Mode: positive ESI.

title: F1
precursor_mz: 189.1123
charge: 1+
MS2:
55.0548  0.247 = C4H7+
67.0546  0.090 = C5H7+
69.0339  0.083 = C4H5O+
69.0703  0.051 = C5H9+
79.0545  0.071 = C6H7+
81.0701  0.077 = C6H9+
83.0857  0.305 = C6H11+
93.0700  0.044 = C7H9+ (C2H8O4 lost)
97.1013  1.000 = C7H13+ (C2H4O4 lost)
107.0856  0.223 = C8H11+ (CH6O4 lost)
125.0962  0.998 = C8H13O+ (CH2O2 + H2O lost)
135.0805  0.074 = C9H11O+ (3 H2O lost)
143.1067  0.051 = C8H15O2+ (CH2O2 lost)
153.0911  0.060 = C9H13O2+ (2 H2O lost)
171.1017  0.155 = C9H15O3+ (H2O lost)
189.1123  0.344 = C9H17O4+ precursor
ID: [M+H]+ of Azelaic acid (C9H16O4); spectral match. C(CCCCC(=O)O)CCC(=O)O Lipid shorthand: FA 9:1;O2. Belongs to Lipids and lipid-like molecules > Fatty Acyls. Eluted at 5.8 min.

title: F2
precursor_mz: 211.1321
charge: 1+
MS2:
55.0184  0.136 = C3H3O+
57.0341  0.181 = C3H5O+
67.0547  0.119 = C5H7+
79.0546  0.149 = C6H7+
81.0701  0.339 = C6H9+
83.0494  0.121 = C5H7O+
91.0543  0.183 = C7H7+
93.0701  0.221 = C7H9+
95.0857  0.209 = C7H11+
105.0700  0.229 = C8H9+
107.0856  0.334 = C8H11+
109.1015  0.119 = C8H13+
111.0440  0.139 = C6H7O2+
111.0806  0.383 = C7H11O+
119.0856  0.163 = C9H11+ (C3H8O3 lost)
121.1014  0.125 = C9H13+ (C3H6O3 lost)
123.1169  0.175 = C9H15+ (C3H4O3 lost)
128.9509  0.373
133.0649  0.130 = C9H9O+ (C3H10O2 lost)
133.1013  0.251 = C10H13+ (C2H6O3 lost)
143.0816  0.211
147.1170  0.580 = C11H15+ (CH2O2 + H2O lost)
151.1119  0.277 = C10H15O+ (C2H4O2 lost)
165.1277  0.546 = C11H17O+ (CH2O2 lost)
175.1122  0.166 = C12H15O+ (2 H2O lost)
183.1381  1.000 = C11H19O2+ (CO lost)
193.1226  0.207 = C12H17O2+ (H2O lost)
211.1319  0.893 = C12H19O3+ precursor
ID: Ion formula C12H19O3+; adduct and structure open. Eluted at 6.3 min.

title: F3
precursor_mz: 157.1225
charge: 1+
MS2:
55.0548  0.339 = C4H7+
57.0340  0.047 = C3H5O+
57.0704  0.074 = C4H9+
67.0547  0.161 = C5H7+ (C4H10O2 lost)
69.0703  1.000 = C5H9+ (C4H8O2 lost)
79.0545  0.192 = C6H7+ (C3H10O2 lost)
81.0701  0.581 = C6H9+ (C3H8O2 lost)
83.0493  0.146 = C5H7O+ (C4H10O lost)
93.0700  0.549 = C7H9+ (C2H8O2 lost)
95.0856  0.371 = C7H11+ (C2H6O2 lost)
97.0649  0.297 = C6H9O+ (C3H8O lost)
97.1013  0.502 = C7H13+ (C2H4O2 lost)
111.1169  0.156 = C8H15+ (CH2O2 lost)
115.9642  0.050
121.1013  0.602 = C9H13+ (2 H2O lost)
139.1118  0.601 = C9H15O+ (H2O lost)
ID: Ion formula C9H17O2+; adduct and structure open. Class: Lactones. Eluted at 5.9 min.

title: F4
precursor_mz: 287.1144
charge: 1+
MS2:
157.0762  0.098 = C10H9N2+
175.0868  1.000 = C10H11N2O+
186.1027  0.172 = C11H12N3+
202.0978  0.048 = C11H12N3O+ (C3H3NO2 lost)
230.0928  0.789 = C12H12N3O2+ (C2H3NO lost)
243.0883  0.047 = C12H11N4O2+ (C2H4O lost)
255.0879  0.143 = C13H11N4O2+ (CH4O lost)
257.1035  0.083 = C13H13N4O2+ (CH2O lost)
273.0985  0.289 = C13H13N4O3+ (CH2 lost)
ID: Likely formula C14H14N4O3 ([M+H]+, ion C14H15N4O3+). Class: Pteridines and derivatives. Eluted at 5.8 min.
Structure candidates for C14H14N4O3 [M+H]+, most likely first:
10-(methoxymethyl)-7,8-dimethylbenzo[g]pteridine-2,4-dione, COCn1c2nc(=O)[nH]c(=O)c-2nc2cc(C)c(C)cc21, p=0.32
10-(2-hydroxyethyl)-7,8-dimethylbenzo[g]pteridine-2,4-dione, Cc1cc2nc3c(=O)[nH]c(=O)nc-3n(CCO)c2cc1C, p=0.08
COCn1c(=O)nc(O)c2nc3cc(C)c(C)cc3nc21 (in silico), p=0.04
Cc1cc2c(cc1C)[n+]([O-])c1c(=O)n(C)c(=O)nc-1n2C, p=0.03
other, p=0.53

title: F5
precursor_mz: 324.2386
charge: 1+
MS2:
57.0341  1.000 = C3H5O+
59.0496  0.195 = C3H7O+
81.0702  0.089 = C6H9+
87.0441  0.044 = C4H7O2+
89.0599  0.186 = C4H9O2+
95.0855  0.043 = C7H11+
99.0806  0.135 = C6H11O+
101.0963  0.045 = C6H13O+
103.0757  0.057 = C5H11O2+
115.0756  0.049 = C6H11O2+
133.0861  0.233 = C6H13O3+
151.0968  0.062 = C6H15O4+
157.1227  0.220 = C9H17O2+
191.1279  0.095 = C9H19O4+
307.2116  0.178 = C15H31O6+ (NH3 lost)
ID: Likely formula C15H30O6 ([M+NH4]+, ion C15H34NO6+). Class: Organooxygen compounds. Eluted at 6.4 min.
Structure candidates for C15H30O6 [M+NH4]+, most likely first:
C=CCOCC(C)OCC(C)OCCOCCOCCO (in silico), p=0.14
other, p=0.86

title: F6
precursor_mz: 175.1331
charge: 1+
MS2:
55.0548  0.281 = C4H7+
67.0547  0.139 = C5H7+
69.0703  1.000 = C5H9+
71.0495  0.051 = C4H7O+
73.0652  0.107 = C4H9O+
79.0545  0.155 = C6H7+ (C3H12O3 lost)
81.0702  0.472 = C6H9+ (C3H10O3 lost)
83.0494  0.206 = C5H7O+ (C4H12O2 lost)
93.0700  0.450 = C7H9+ (C2H10O3 lost)
95.0857  0.281 = C7H11+ (C2H8O3 lost)
97.0650  0.295 = C6H9O+ (C3H10O2 lost)
97.1013  0.347 = C7H13+ (C2H6O3 lost)
111.0442  0.425
111.1170  0.139 = C8H15+ (CH2O2 + H2O lost)
115.0755  0.424 = C6H11O2+ (C3H8O lost)
121.1013  0.583 = C9H13+ (3 H2O lost)
129.0548  0.152
139.1119  0.578 = C9H15O+ (2 H2O lost)
143.0705  0.160
161.0810  0.090
ID: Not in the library, but it fragments like Allyl hexanoate (C=CCOC(=O)CCCCC) offset by +18.0106 = +H2O. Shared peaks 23, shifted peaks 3. That gives C9H19O3+. Reads as water added: a hydrated form, or a less dehydrated ion of the same compound. The formula is firmer than the structure. Eluted at 5.9 min.

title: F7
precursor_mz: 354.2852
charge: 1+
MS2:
57.0340  0.095 = C3H5O+
59.0497  1.000 = C3H7O+
89.0598  0.060 = C4H9O2+
117.0911  0.412 = C6H13O2+
133.0861  0.064 = C6H13O3+
175.1331  0.153 = C9H19O3+
309.2274  0.347 = C15H33O6+ (C2H7N lost)
ID: Likely formula C17H36O6 ([M+NH4]+, ion C17H40NO6+). Class: Organooxygen compounds. Eluted at 5.9 min.
Structure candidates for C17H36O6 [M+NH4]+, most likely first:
CCOCC(C)OCC(C)OCC(C)OCC(C)OCC(C)O, p=0.46
CCOC(C)COC(C)COC(C)COC(C)COC(C)CO, p=0.29
other, p=0.25

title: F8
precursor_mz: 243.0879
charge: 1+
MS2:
172.0871  0.136 = C10H10N3+ (C2HNO2 lost)
190.0977  0.007
198.0662  0.021 = C11H8N3O+ (CH3NO lost)
200.0820  0.038 = C11H10N3O+ (HNCO lost)
216.0771  0.129 = C11H10N3O2+ (HCN lost)
243.0880  1.000 = C12H11N4O2+ precursor
ID: C12H10N4O2, seen as [M+H]+. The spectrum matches lumichrome, Cc1cc2nc3[nH]c(=O)[nH]c(=O)c3nc2cc1C (MSI level 2). Class: Pteridines and derivatives. Eluted at 5.8 min.

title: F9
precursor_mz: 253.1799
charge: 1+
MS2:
55.0549  0.107 = C4H7+
67.0547  0.183 = C5H7+
69.0340  0.165 = C4H5O+
69.0702  0.130 = C5H9+
79.0545  0.148 = C6H7+
81.0701  0.358 = C6H9+
83.0858  0.121 = C6H11+
93.0700  0.224 = C7H9+
95.0857  0.241 = C7H11+
97.0649  0.110 = C6H9O+
97.1015  0.172 = C7H13+
105.0702  0.103 = C8H9+
107.0857  0.319 = C8H11+
109.0649  0.309 = C7H9O+
109.1013  0.150 = C8H13+
111.0807  0.101 = C7H11O+
119.0858  0.211 = C9H11+
121.1012  0.137 = C9H13+
123.0804  0.227 = C8H11O+
125.0962  0.239 = C8H13O+
133.1014  0.218 = C10H13+
137.0963  0.174 = C9H13O+
189.1122  0.097
199.1482  0.131
207.1747  0.100 = C14H23O+ (CH2O2 lost)
217.1587  0.127 = C15H21O+ (2 H2O lost)
235.1695  1.000 = C15H23O2+ (H2O lost)
253.1801  0.280 = C15H25O3+ precursor
ID: Level 3: related to FA 18:3;O, with -C3H6 (-42.0470 Da). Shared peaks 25, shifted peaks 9. Likely C15H24O3, observed as [M+H]+. The scaffold is a hypothesis. Eluted at 6.1 min.

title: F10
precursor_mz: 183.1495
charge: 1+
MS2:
57.0704  0.242 = C4H9+
72.0811  1.000 = C4H10N+
83.0494  0.056 = C5H7O+
100.0758  0.628 = C5H10NO+ (C5H9N lost)
156.1385  0.097 = C9H18NO+ (HCN lost)
ID: Ion formula C10H19N2O+; adduct and structure open. Eluted at 5.9 min.

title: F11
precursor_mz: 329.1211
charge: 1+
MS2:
55.0548  0.034 = C4H7+
73.0652  0.362 = C4H9O+
145.0861  0.825 = C7H13O3+
167.0682  0.096 = C7H12NaO3+
185.0423  0.806 = C6H10NaO5+
217.1074  0.122 = C10H17O5+
239.0896  0.077 = C10H16NaO5+ (C3H6O3 lost)
285.0950  0.057 = C11H18NaO7+ (C2H4O lost)
329.1213  1.000 = C13H22NaO8+ precursor
ID: Likely formula C13H22O8 ([M+Na]+, ion C13H22NaO8+). Eluted at 5.7 min.

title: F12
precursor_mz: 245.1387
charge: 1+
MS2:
67.0545  0.076 = C5H7+
69.0703  0.115 = C5H9+
72.0811  0.099
79.0545  0.105 = C6H7+
81.0701  0.144 = C6H9+
86.0966  0.106
93.0700  0.167 = C7H9+
95.0855  0.119 = C7H11+
107.0856  0.232 = C8H11+
111.1170  0.101 = C8H15+
119.0857  0.082 = C9H11+
121.1013  0.544 = C9H13+
131.0493  0.275 = C9H7O+
135.1170  0.222 = C10H15+
139.1119  0.278 = C9H15O+
145.1015  0.168 = C11H13+
146.1173  0.076
149.0966  0.082 = C10H13O+ (C2H8O4 lost)
163.1119  0.508 = C11H15O+ (CH6O4 lost)
167.1065  0.094 = C10H15O2+ (C2H6O3 lost)
169.0862  0.243 = C9H13O3+ (C3H8O2 lost)
173.0967  0.072 = C12H13O+ (H8O4 lost)
181.1224  0.203 = C11H17O2+ (CH2O2 + H2O lost)
185.1172  0.178 = C10H17O3+ (C2H4O2 lost)
191.1067  0.144 = C12H15O2+ (3 H2O lost)
209.1177  0.152 = C12H17O3+ (2 H2O lost)
227.1284  0.489 = C12H19O4+ (H2O lost)
245.1388  1.000 = C12H21O5+ precursor
ID: Level 4: C12H20O5 | [M+H]+. Eluted at 6.0 min.

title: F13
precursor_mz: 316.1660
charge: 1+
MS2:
86.0966  0.116 = C5H12N+
127.1233  0.053 = C7H15N2+
130.0653  0.178 = C9H8N+
134.0602  0.097 = C8H8NO+
146.0602  0.141 = C9H8NO+
155.1181  0.177 = C8H15N2O+
157.0762  0.239 = C10H9N2+
158.0604  0.130 = C10H8NO+
171.1130  0.265 = C8H15N2O2+
175.0868  0.227 = C10H11N2O+
183.1130  0.115 = C9H15N2O2+
185.0710  0.060 = C11H9N2O+
195.1136  0.040 = C10H15N2O2+
243.1496  0.106 = C15H19N2O+ (C2H3NO2 lost)
270.1602  0.278 = C16H20N3O+ (CH2O2 lost)
288.1716  0.044 = C16H22N3O2+ (CO lost)
298.1554  1.000 = C17H20N3O2+ (H2O lost)
316.1662  0.403 = C17H22N3O3+ precursor
ID: C17H21N3O3, [M+H]+, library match (level 2). SMILES CC(C)CC1NC(=O)C2CC3(O)c4ccccc4NC3N2C1=O A positional isomer or stereoisomer could give the same spectrum. Compound class: Organoheterocyclic compounds / Indoles and derivatives. Eluted at 6.0 min.

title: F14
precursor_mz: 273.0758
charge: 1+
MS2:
67.0546  0.027
81.0702  0.032
83.0858  0.034
86.0965  0.039
95.0856  0.027
107.0492  0.032 = C7H7O+
107.0856  0.025
119.0495  0.028 = C8H7O+
119.0856  0.026
123.0439  0.024 = C7H7O2+
131.0856  0.035
133.1010  0.023
145.1014  0.049
147.0442  0.315 = C9H7O2+
153.0184  0.536 = C7H5O4+
159.1169  0.027
171.0289  0.065 = C7H7O5+
173.1324  0.023
219.1384  0.023
227.0697  0.068
229.0863  0.033
237.1489  0.039
255.0639  0.023
273.0760  1.000 = C15H13O5+ precursor
ID: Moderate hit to naringenin, O=C1CC(c2ccc(O)cc2)Oc2cc(O)cc(O)c21; C15H12O5 as [M+H]+. The formula is firmer than the structure. Ambiguous: Naringenin chalcone (O=C(C=Cc1ccc(O)cc1)c1c(O)cc(O)cc1O) fits too. Compound class: Phenylpropanoids and polyketides / Flavonoids. Eluted at 6.0 min.

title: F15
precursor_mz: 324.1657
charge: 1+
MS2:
73.0652  0.109 = C4H9O+
89.0599  0.143 = C4H9O2+
145.0861  0.384 = C7H13O3+
217.1074  1.000 = C10H17O5+
289.1286  0.088 = C13H21O7+ (H2O + NH3 lost)
ID: Likely formula C13H22O8 ([M+NH4]+, ion C13H26NO8+). Eluted at 5.8 min.

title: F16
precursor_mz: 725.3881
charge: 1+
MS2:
70.0656  0.805 = C4H8N+
72.0812  0.371 = C4H10N+
86.0967  0.080 = C5H12N+
136.0760  0.204 = C8H10NO+
173.1288  0.558 = C8H17N2O2+
201.1237  0.646 = C9H17N2O3+
233.1287  0.040 = C13H17N2O2+
235.1453  0.059 = C13H19N2O2+
255.1708  0.102 = C13H23N2O3+
263.1396  1.000 = C14H19N2O3+
300.1924  0.426 = C14H26N3O4+
426.2025  0.078 = C23H28N3O5+
ID: Likely formula C37H52N6O9 ([M+H]+, ion C37H53N6O9+). Class: Carboxylic acids and derivatives. Eluted at 6.1 min.
Structure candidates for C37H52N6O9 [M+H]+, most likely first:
CC(C)CC(NC(=O)C(N)CO)C(=O)NC(C(=O)NC(Cc1ccc(O)cc1)C(=O)N1CCCC1C(=O)NC(Cc1ccccc1)C(=O)O)C(C)C (in silico), p=0.17
CCC(C)C(NC(=O)C(N)CO)C(=O)NC(C(=O)NC(Cc1ccc(O)cc1)C(=O)N1CCCC1C(=O)NC(Cc1ccccc1)C(=O)O)C(C)C (in silico), p=0.05
other, p=0.78

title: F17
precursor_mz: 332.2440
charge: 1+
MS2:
60.0813  0.114 = C3H10N+
85.0286  1.000 = C4H5O2+
103.0391  0.040 = C4H7O3+
135.1170  0.051 = C10H15+
145.0497  0.101 = C6H9O4+
153.1274  0.044 = C10H17O+
255.1595  0.049 = C14H23O4+ (C3H11NO lost)
273.1701  0.045 = C14H25O5+ (C3H9N lost)
332.2436  0.754 = C17H34NO5+ precursor
ID: Level 3: CAR 10:0;O | C17H33NO5 | [M+H]+. Eluted at 6.1 min.

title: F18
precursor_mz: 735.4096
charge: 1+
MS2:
70.0655  0.940 = C4H8N+
72.0811  0.101 = C4H10N+
86.0966  0.242 = C5H12N+
116.0707  0.350 = C5H10NO2+
120.0809  0.285 = C8H10N+
136.0759  0.580 = C8H10NO+
185.1650  0.340 = C10H21N2O+
213.1598  0.271 = C11H21N2O2+
217.1339  1.000 = C13H17N2O+
233.1292  0.133 = C13H17N2O2+
245.1288  0.902 = C14H17N2O2+
261.1236  0.125 = C14H17N2O3+
263.1394  0.188 = C14H19N2O3+
360.1924  0.487 = C19H26N3O4+
408.1927  0.042 = C23H26N3O4+
523.2564  0.050 = C28H35N4O6+
ID: Likely formula C39H54N6O8 ([M+H]+, ion C39H55N6O8+). Class: Polypeptides. Eluted at 6.0 min.
Structure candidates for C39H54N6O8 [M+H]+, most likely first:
CC(C)CC(N)C(=O)NC(C(=O)NC(Cc1ccc(O)cc1)C(=O)N1CCCC1C(=O)NC(Cc1ccccc1)C(=O)N1CCCC1C(=O)O)C(C)C, p=0.51
other, p=0.49

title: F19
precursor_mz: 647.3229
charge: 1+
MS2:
70.0655  1.000 = C4H8N+
86.0966  0.105 = C5H12N+
157.0973  0.217 = C7H13N2O2+
159.0919  0.053 = C10H11N2+
183.1494  0.963 = C10H19N2O+
188.0709  0.141 = C11H10NO2+
205.0992  0.282
211.1443  0.572 = C11H19N2O2+
233.0956  0.104
318.1822  0.114 = C17H24N3O3+
330.1482  0.044
415.2341  0.418
ID: Likely formula C31H46N6O7S ([M+H]+, ion C31H47N6O7S+). Eluted at 5.8 min.

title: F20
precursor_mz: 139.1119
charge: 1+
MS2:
55.0184  0.032 = C3H3O+ (C6H12 lost)
55.0548  0.129 = C4H7+ (C5H8O lost)
57.0340  0.031 = C3H5O+ (C6H10 lost)
67.0546  0.121 = C5H7+ (C4H8O lost)
69.0339  0.027 = C4H5O+ (C5H10 lost)
69.0703  0.417 = C5H9+ (C4H6O lost)
71.0495  0.020 = C4H7O+ (C5H8 lost)
79.0545  0.150 = C6H7+ (C3H8O lost)
81.0701  0.379 = C6H9+ (C3H6O lost)
83.0493  0.099 = C5H7O+ (C4H8 lost)
83.0857  0.029 = C6H11+ (C3H4O lost)
93.0700  0.412 = C7H9+ (C2H6O lost)
95.0493  0.021 = C6H7O+ (C3H8 lost)
95.0856  0.383 = C7H11+ (C2H4O lost)
97.0649  0.161 = C6H9O+ (C3H6 lost)
97.1013  0.077 = C7H13+ (C2H2O lost)
111.1169  0.051 = C8H15+ (CO lost)
121.1013  0.463 = C9H13+ (H2O lost)
139.1119  1.000 = C9H15O+ precursor
ID: Ion formula C9H15O+; adduct and structure open. Eluted at 5.9 min.

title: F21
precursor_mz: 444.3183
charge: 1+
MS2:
57.0341  0.081 = C3H5O+
59.0497  1.000 = C3H7O+
70.0657  0.074
89.0598  0.211 = C4H9O2+
116.0710  0.043
117.0911  0.304 = C6H13O2+
133.0863  0.114 = C6H13O3+
175.1334  0.101 = C9H19O3+
195.1229  0.151 = C8H19O5+
253.1649  0.083 = C11H25O6+
ID: Likely formula C20H42O9 ([M+NH4]+, ion C20H46NO9+). Class: Organooxygen compounds. Eluted at 6.0 min.
Structure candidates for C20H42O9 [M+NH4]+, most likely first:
CC(CO)OCC(C)OCC(C)OCC(C)OCCOCCOCCOCCO (in silico), p=0.17
CC(O)COC(C)COC(C)COC(C)COCCOCCOCCOCCO (in silico), p=0.03
other, p=0.80

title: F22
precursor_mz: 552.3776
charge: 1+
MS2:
70.0656  1.000 = C4H8N+
71.0689  0.047
86.0966  0.284 = C5H12N+
136.0758  0.068 = C8H10NO+
183.1494  0.294 = C10H19N2O+
211.1444  0.265 = C11H19N2O2+
229.1552  0.690 = C11H21N2O3+
230.1138  0.151 = C9H16N3O4+
231.1171  0.050
324.2287  0.074 = C17H30N3O3+
342.2393  0.047 = C17H32N3O4+
552.3790  0.048 = C28H50N5O6+ precursor
ID: Likely formula C28H49N5O6 ([M+H]+, ion C28H50N5O6+). Class: Carboxylic acids and derivatives. Eluted at 5.9 min.
Structure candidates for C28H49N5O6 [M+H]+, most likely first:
CC(C)CC(N)C(=O)N1CCCC1C(=O)NC(CC(C)C)C(=O)N1CCCC1C(=O)NC(CC(C)C)C(=O)O, p=0.23
CCC(C)C(N)C(=O)N1CCCC1C(=O)NC(C(=O)N1CCCC1C(=O)NC(C(=O)O)C(C)CC)C(C)CC (in silico), p=0.08
other, p=0.69

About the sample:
Instrument: Q Exactive
Sample metadata: extract: methanol-water 1:1; method: reverse phase C18, positive ESI, Q Exactive; material: Burger
Project: Burger ingredients common human diet
MassIVE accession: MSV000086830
